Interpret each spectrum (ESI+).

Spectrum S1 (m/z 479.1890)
231.135; 6.3 C13H20NaO2+
271.043; 3.3 C9H12NaO8+
289.053; 5.0 C9H14NaO9+
303.049; 8.8 C13H12NaO7+
303.077; 1.7
375.178; 2.0 C19H28NaO6+
393.188; 11.8 C19H30NaO7+
417.187; 2.2 C21H30NaO7+
435.198; 43.6 C21H32NaO8+
479.188; 100.0 precursor
Call: Likely formula C22H32O10 ([M+Na]+, ion C22H32NaO10+). Retention time: 5.1 min.
Candidates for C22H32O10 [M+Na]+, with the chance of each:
CC1=CC(=O)CC(C)(C)C1C=CC(C)OC1OC(COC(=O)CC(=O)O)C(O)C(O)C1O (in silico), p=0.16
something else, p=0.84

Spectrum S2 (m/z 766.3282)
163.076; 17.6 C10H11O2+
177.091; 10.4 C11H13O2+
189.091; 12.6 C12H13O2+
219.102; 26.8 C13H15O3+
329.138; 32.6 C19H21O5+
339.122; 41.3 C20H19O5+
357.130; 18.5
359.148; 29.9 C20H23O6+
371.149; 100.0 C21H23O6+
389.160; 20.4 C21H25O7+
Call: Likely formula C37H48O16 ([M+NH4]+, ion C37H52NO16+). Retention time: 4.9 min.

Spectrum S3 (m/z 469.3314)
83.050; 63.3
161.133; 42.7 C12H17+
187.148; 42.9 C14H19+
201.164; 66.7 C15H21+
205.159; 40.4 C14H21O+
249.149; 34.0
405.315; 53.9 C29H41O+
423.324; 40.6 C29H43O2+
451.321; 37.4 C30H43O3+
469.331; 100.0 precursor
Call: Level 3: related to the [M+H-H2O]+ ion of Asiatic Acid, CC1CCC2(C(=O)O)CCC3(C)C(=CCC4C5(C)CC(O)C(O)C(C)(CO)C5CCC43C)C2C1C, with -H2 (-2.0157 Da). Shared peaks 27, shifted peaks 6. That gives C30H45O4+. The formula is firmer than the structure. Retention time: 5.0 min.

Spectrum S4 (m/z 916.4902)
85.029; 50.7 C4H5O2+
105.019; 89.0 C3H5O4+
109.029; 29.0 C6H5O2+
127.039; 100.0 C6H7O3+
145.049; 56.8 C6H9O4+
205.159; 41.4 C14H21O+
231.050; 64.9 C9H11O7+
249.060; 27.5 C9H13O8+
407.330; 55.6 C29H43O+
453.336; 71.5 C30H45O3+
Call: Likely formula C45H70O18 ([M+NH4]+, ion C45H74NO18+). Retention time: 5.5 min.

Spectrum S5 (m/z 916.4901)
85.029; 50.0 C4H5O2+
105.019; 90.8 C3H5O4+
109.029; 24.0 C6H5O2+
127.039; 100.0 C6H7O3+
145.049; 56.7 C6H9O4+
187.148; 31.5 C14H19+
205.158; 38.2 C14H21O+
231.050; 54.0 C9H11O7+
407.331; 52.4 C29H43O+
453.336; 74.8 C30H45O3+
Call: Likely formula C45H70O18 ([M+NH4]+, ion C45H74NO18+). Retention time: 5.5 min.

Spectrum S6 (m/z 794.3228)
167.070; 23.4 C9H11O3+
181.049; 45.4 C9H9O4+
191.070; 100.0 C11H11O3+
219.102; 10.1 C13H15O3+
235.096; 9.0 C13H15O4+
263.091; 43.2 C14H15O5+
325.107; 8.4 C19H17O5+
357.134; 10.6 C20H21O6+
385.127; 23.9 C21H21O7+
417.155; 37.1 C22H25O8+
Call: Likely formula C38H48O17 ([M+NH4]+, ion C38H52NO17+). Class: Lignan glycosides. Retention time: 5.0 min.

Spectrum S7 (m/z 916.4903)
85.029; 47.5 C4H5O2+
105.019; 87.1 C3H5O4+
109.029; 23.3 C6H5O2+
127.039; 100.0 C6H7O3+
145.050; 50.1 C6H9O4+
205.159; 41.7 C14H21O+
231.050; 65.6 C9H11O7+
249.060; 26.7 C9H13O8+
407.331; 48.8 C29H43O+
453.336; 63.7 C30H45O3+
Call: Likely formula C45H70O18 ([M+NH4]+, ion C45H74NO18+). Retention time: 5.5 min.

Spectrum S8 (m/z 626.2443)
137.060; 14.4 C8H9O2+
151.075; 4.8 C9H11O2+
163.075; 57.3 C10H11O2+
177.091; 100.0 C11H13O2+
221.117; 31.3 C13H17O3+
287.128; 5.0 C17H19O4+
311.127; 5.3 C19H19O4+
313.142; 6.6 C19H21O4+
331.153; 18.3 C19H23O5+
343.154; 6.8 C20H23O5+
Call: Likely formula C29H36O14 ([M+NH4]+, ion C29H40NO14+). Retention time: 5.0 min.
Candidates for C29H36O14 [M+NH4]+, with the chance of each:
COc1cc(C2Oc3c(OC)cc(CCCO)cc3C2COC2OC(COC(=O)CC(=O)O)C(O)C(O)C2O)ccc1O (in silico), p=0.19
something else, p=0.81

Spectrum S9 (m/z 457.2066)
107.086; 8.1 C8H11+
133.101; 53.5 C10H13+
137.096; 24.3 C9H13O+
149.133; 10.6 C11H17+
151.112; 24.0 C10H15O+
163.148; 11.2 C12H19+
173.133; 9.9 C13H17+
191.143; 100.0 C13H19O+
209.153; 60.4 C13H21O2+
425.142; 10.3
Call: Likely formula C22H32O10 ([M+H]+, ion C22H33O10+). Class: Fatty Acyls. Retention time: 5.1 min.
Candidates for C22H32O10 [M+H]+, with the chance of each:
CC1=CC(=O)CC(C)(C)C1C=CC(C)OC1OC(COC(=O)CC(=O)O)C(O)C(O)C1O (in silico), p=0.19
something else, p=0.81

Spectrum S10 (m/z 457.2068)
85.029; 7.2 C4H5O2+
127.039; 7.2 C6H7O3+
133.101; 4.8 C10H13+
137.096; 7.0 C9H13O+
149.132; 4.0
151.112; 12.0 C10H15O+
165.127; 10.3 C11H17O+
173.133; 5.3 C13H17+
191.143; 10.4 C13H19O+
209.153; 100.0 C13H21O2+
Call: Likely formula C22H32O10 ([M+H]+, ion C22H33O10+). Class: Fatty Acyls. Retention time: 5.0 min.
Candidates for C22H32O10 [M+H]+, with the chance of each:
CC1=CC(=O)CC(C)(C)C1C=CC(C)OC1OC(COC(=O)CC(=O)O)C(O)C(O)C1O (in silico), p=0.15
something else, p=0.85

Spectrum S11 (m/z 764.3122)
131.049; 16.8 C9H7O+
137.060; 54.6 C8H9O2+
151.039; 48.1 C8H7O3+
163.075; 98.1 C10H11O2+
179.071; 12.3 C10H11O3+
191.070; 100.0 C11H11O3+
205.085; 18.9 C12H13O3+
263.092; 16.9 C14H15O5+
387.143; 40.4 C21H23O7+
517.190; 17.3 C23H33O13+
Call: Likely formula C37H46O16 ([M+NH4]+, ion C37H50NO16+). Retention time: 5.2 min.

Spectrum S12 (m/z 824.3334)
149.060; 9.5 C9H9O2+
167.070; 15.0 C9H11O3+
177.054; 15.7 C10H9O3+
181.049; 19.2 C9H9O4+
181.085; 16.4 C10H13O3+
191.070; 39.2 C11H11O3+
209.081; 100.0 C11H13O4+
263.091; 16.3 C14H15O5+
385.128; 9.8 C21H21O7+
417.155; 19.0 C22H25O8+
Call: Likely formula C39H50O18 ([M+NH4]+, ion C39H54NO18+). Retention time: 5.0 min.
Candidates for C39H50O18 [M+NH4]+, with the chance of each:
COc1cc(C2OCC3C(c4cc(OC)c(OC(CO)C(O)c5cc(OC)c(OC6OC(CO)C(O)C(O)C6O)c(OC)c5)c(OC)c4)OCC23)cc(OC)c1O, p=0.09
COc1cc(C(O)C(CO)Oc2c(OC)cc(C3OCC4C(c5cc(OC)c(OC6OC(CO)C(O)C(O)C6O)c(OC)c5)OCC34)cc2OC)cc(OC)c1O, p=0.07
something else, p=0.84

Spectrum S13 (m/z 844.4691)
85.029; 87.4 C4H5O2+
97.029; 21.6 C5H5O2+
127.039; 32.2 C6H7O3+
145.049; 100.0 C6H9O4+
163.060; 25.3 C6H11O5+
403.298; 25.1
421.309; 38.5 C29H41O2+
439.320; 56.1 C29H43O3+
467.315; 27.4 C30H43O4+
485.326; 21.4 C30H45O5+
Call: Level 3: C42H66O16 | [M+NH4]+ | CC1CCC2(C(=O)OC3OC(COC4OC(CO)C(O)C(O)C4O)C(O)C(O)C3O)CCC3(C)C(=CCC4C5(C)CCC(O)C(C)(C(=O)O)C5CCC43C)C2C1(C)O or isomer. Belongs to Lipids and lipid-like molecules > Prenol lipids. Retention time: 5.0 min.

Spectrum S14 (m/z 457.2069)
107.086; 6.7 C8H11+
121.101; 3.5
127.039; 3.8
133.101; 100.0 C10H13+
135.080; 4.7 C9H11O+
137.096; 40.2 C9H13O+
149.132; 10.5 C11H17+
173.132; 7.6 C13H17+
191.143; 81.6 C13H19O+
209.153; 13.0 C13H21O2+
Call: Composition C22H33O10+; not identified further. Class: Fatty Acyls. Retention time: 5.1 min.

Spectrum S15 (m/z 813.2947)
189.052; 6.4 C9H10NaO3+
365.120; 7.4 C16H22NaO8+
379.135; 23.7
395.130; 7.5
407.330; 7.6
439.139; 5.6 C24H23O8+
440.146; 7.5
515.628; 5.6
651.240; 37.6 C33H40NaO12+
813.293; 100.0 precursor
Call: Likely formula C39H50O17 ([M+Na]+, ion C39H50NaO17+). Class: Lignan glycosides. Retention time: 5.4 min.
Candidates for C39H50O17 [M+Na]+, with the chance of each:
COc1cc(C2OCC3C(c4cc(OC)c(OC(CO)Cc5cc(OC)c(OC6OC(CO)C(O)C(O)C6O)c(OC)c5)c(OC)c4)OCC23)cc(OC)c1O (in silico), p=0.09
COc1cc(C2OCC3C(c4cc(OC)c(OC(CO)Cc5ccc(OC)c(OC6OC(CO)C(O)C(O)C6O)c5OC)c(OC)c4)OCC23)cc(OC)c1O (in silico), p=0.06
COc1cc(C2OCC3C(c4cc(OC)c(OC(C)C(O)c5cc(OC)c(OC6OC(CO)C(O)C(O)C6O)c(OC)c5)c(OC)c4)OCC23)cc(OC)c1O (in silico), p=0.04
something else, p=0.81

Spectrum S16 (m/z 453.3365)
187.148; 47.8 C14H19+
189.164; 52.8 C14H21+
201.164; 54.7 C15H21+
203.179; 42.8 C15H23+
205.158; 66.0 C14H21O+
213.163; 34.3 C16H21+
219.174; 65.1 C15H23O+
235.169; 31.1 C15H23O2+
407.330; 100.0 C29H43O+
453.338; 43.1 precursor
Call: Composition C30H45O3+; not identified further. Class: Prenol lipids. Retention time: 5.5 min.

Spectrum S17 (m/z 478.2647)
85.029; 10.1 C4H5O2+
99.080; 6.9 C6H11O+
105.018; 14.8 C3H5O4+
121.102; 11.8 C9H13+
127.039; 9.8 C6H7O3+
145.050; 8.2 C6H9O4+
177.164; 100.0 C13H21+
195.174; 18.2 C13H23O+
213.185; 16.5 C13H25O2+
231.050; 6.1 C9H11O7+
Call: Likely formula C22H36O10 ([M+NH4]+, ion C22H40NO10+). Retention time: 5.0 min.

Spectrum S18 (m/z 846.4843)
85.029; 45.1 C4H5O2+
127.039; 23.2 C6H7O3+
145.049; 53.3 C6H9O4+
187.148; 21.5 C14H19+
201.163; 26.1 C15H21+
205.159; 27.1 C14H21O+
405.314; 29.0 C29H41O+
423.326; 21.1 C29H43O2+
451.320; 48.1 C30H43O3+
469.331; 100.0 C30H45O4+
Call: Likely formula C42H68O16 ([M+NH4]+, ion C42H72NO16+). Class: Prenol lipids. Retention time: 5.0 min.

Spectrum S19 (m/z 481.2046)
227.053; 1.3
233.151; 6.7 C13H22NaO2+
271.042; 2.5 C9H12NaO8+
275.162; 1.2
377.194; 2.1 C19H30NaO6+
395.203; 13.4 C19H32NaO7+
419.203; 3.5 C21H32NaO7+
437.214; 46.4 C21H34NaO8+
481.204; 100.0 precursor
Call: Likely formula C22H34O10 ([M+Na]+, ion C22H34NaO10+). Retention time: 5.2 min.
Candidates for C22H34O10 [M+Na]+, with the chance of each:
CC1=CC(=O)CC(C)(C)C1CCC(C)OC1OC(COC(=O)CC(=O)O)C(O)C(O)C1O, p=0.35
something else, p=0.65

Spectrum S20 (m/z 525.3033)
201.037; 1.8 C6H10NaO6+
203.053; 4.7 C6H12NaO6+
287.037; 1.6 C9H12NaO9+
289.053; 3.8 C9H14NaO9+
335.197; 1.6
335.231; 1.2
339.177; 2.9 C16H28NaO6+
345.240; 37.1 C20H34NaO3+
347.255; 12.9 C20H36NaO3+
525.303; 100.0 precursor
Call: Likely formula C26H46O9 ([M+Na]+, ion C26H46NaO9+). Retention time: 5.1 min.

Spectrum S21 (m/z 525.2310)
178.195; 2.6
245.063; 6.9 C8H14NaO7+
259.165; 4.1
287.037; 4.2 C9H12NaO9+
289.053; 100.0 C9H14NaO9+
371.169; 5.1
431.086; 2.9
481.240; 5.4 C23H38NaO9+
493.434; 2.7
525.229; 45.0 precursor
Call: Likely formula C24H38O11 ([M+Na]+, ion C24H38NaO11+). Retention time: 5.3 min.

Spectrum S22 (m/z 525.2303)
81.102; 4.1
150.834; 4.0
245.063; 5.2 C8H14NaO7+
259.167; 13.7 C15H24NaO2+
287.037; 7.3 C9H12NaO9+
289.053; 100.0 C9H14NaO9+
356.113; 4.6
474.822; 4.2
481.240; 6.8 C23H38NaO9+
525.230; 62.0 precursor
Call: Likely formula C24H38O11 ([M+Na]+, ion C24H38NaO11+). Retention time: 5.4 min.

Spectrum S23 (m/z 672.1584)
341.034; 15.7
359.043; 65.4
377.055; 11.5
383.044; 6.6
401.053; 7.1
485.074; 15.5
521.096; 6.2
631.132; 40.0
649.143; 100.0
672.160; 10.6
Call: Unassigned. Retention time: 5.4 min.

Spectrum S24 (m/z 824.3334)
149.060; 7.4 C9H9O2+
167.070; 10.0 C9H11O3+
177.055; 14.0 C10H9O3+
181.050; 23.4 C9H9O4+
181.085; 13.9 C10H13O3+
191.070; 37.7 C11H11O3+
209.081; 100.0 C11H13O4+
263.091; 14.0 C14H15O5+
385.128; 9.6 C21H21O7+
417.154; 13.3 C22H25O8+
Call: Likely formula C39H50O18 ([M+NH4]+, ion C39H54NO18+). Class: Lignan glycosides. Retention time: 5.1 min.
Candidates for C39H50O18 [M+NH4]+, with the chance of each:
COc1cc(C2OCC3C(c4cc(OC)c(OC(CO)C(O)c5cc(OC)c(OC6OC(CO)C(O)C(O)C6O)c(OC)c5)c(OC)c4)OCC23)cc(OC)c1O, p=0.09
COc1cc(C(O)C(CO)Oc2c(OC)cc(C3OCC4C(c5cc(OC)c(OC6OC(CO)C(O)C(O)C6O)c(OC)c5)OCC34)cc2OC)cc(OC)c1O, p=0.07
something else, p=0.84

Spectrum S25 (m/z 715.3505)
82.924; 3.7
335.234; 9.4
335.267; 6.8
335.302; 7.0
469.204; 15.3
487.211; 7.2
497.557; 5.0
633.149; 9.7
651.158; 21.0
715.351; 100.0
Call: Not annotated. Retention time: 5.5 min.

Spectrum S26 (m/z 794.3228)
167.070; 22.7 C9H11O3+
181.050; 56.8 C9H9O4+
191.070; 100.0 C11H11O3+
219.101; 10.0 C13H15O3+
233.081; 9.8 C13H13O4+
263.092; 41.2 C14H15O5+
357.134; 13.6 C20H21O6+
359.149; 15.3 C20H23O6+
385.129; 22.1 C21H21O7+
417.154; 33.4 C22H25O8+
Call: Likely formula C38H48O17 ([M+NH4]+, ion C38H52NO17+). Class: Lignan glycosides. Retention time: 5.0 min.

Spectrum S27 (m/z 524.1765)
146.921; 3.9
181.049; 100.0 C9H9O4+
199.060; 14.7 C9H11O5+
226.154; 4.6
291.196; 3.7
325.091; 12.9 C15H17O8+
334.835; 3.6
343.102; 10.7 C15H19O9+
352.956; 3.7
384.693; 3.5
Call: Likely formula C24H26O12 ([M+NH4]+, ion C24H30NO12+). Class: Tannins. Retention time: 5.0 min.
Candidates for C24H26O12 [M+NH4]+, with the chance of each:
COc1cc(C(=O)OCC2OC(Oc3ccccc3C=CC(=O)O)C(O)C(O)C2O)cc(OC)c1O (in silico), p=0.13
something else, p=0.87

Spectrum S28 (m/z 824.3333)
149.059; 11.3 C9H9O2+
167.070; 13.4 C9H11O3+
177.054; 16.9 C10H9O3+
181.049; 20.8 C9H9O4+
181.086; 15.3 C10H13O3+
191.070; 46.7 C11H11O3+
209.081; 100.0 C11H13O4+
263.091; 15.3 C14H15O5+
385.127; 8.2 C21H21O7+
417.154; 17.0 C22H25O8+
Call: Likely formula C39H50O18 ([M+NH4]+, ion C39H54NO18+). Class: Lignan glycosides. Retention time: 5.1 min.
Candidates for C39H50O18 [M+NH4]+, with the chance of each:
COc1cc(C2OCC3C(c4cc(OC)c(OC(CO)C(O)c5cc(OC)c(OC6OC(CO)C(O)C(O)C6O)c(OC)c5)c(OC)c4)OCC23)cc(OC)c1O, p=0.09
COc1cc(C(O)C(CO)Oc2c(OC)cc(C3OCC4C(c5cc(OC)c(OC6OC(CO)C(O)C(O)C6O)c(OC)c5)OCC34)cc2OC)cc(OC)c1O, p=0.07
something else, p=0.84

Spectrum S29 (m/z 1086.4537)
127.039; 4.4 C6H7O3+
145.050; 2.9
147.044; 100.0 C9H7O2+
165.055; 11.5 C9H9O3+
209.117; 2.7
227.128; 4.9 C12H19O4+
291.086; 7.3 C15H15O6+
309.096; 35.8 C15H17O7+
387.091; 3.6
405.102; 2.7
Call: Likely formula C27H34O11 ([2M+NH4]+, ion C54H72NO22+). Another ion of the same compound would help confirm this. Retention time: 5.3 min.

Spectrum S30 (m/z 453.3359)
95.086; 27.3 C7H11+
119.086; 27.3 C9H11+
177.164; 25.5 C13H21+
187.148; 38.2 C14H19+
189.164; 45.9 C14H21+
201.163; 66.0 C15H21+
205.158; 82.0 C14H21O+
219.175; 54.1 C15H23O+
407.331; 100.0 C29H43O+
453.335; 53.9 precursor
Call: Composition C30H45O3+; not identified further. Retention time: 5.4 min.

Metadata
Source: Pycnanthemum tenuifolium
Mass spectrometer: Orbitrap Fusion
Study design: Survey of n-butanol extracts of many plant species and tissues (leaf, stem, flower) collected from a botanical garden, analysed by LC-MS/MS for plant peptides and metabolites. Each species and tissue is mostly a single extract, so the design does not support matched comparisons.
Setting: botanical garden, adult live plants
Material: leaf
Study: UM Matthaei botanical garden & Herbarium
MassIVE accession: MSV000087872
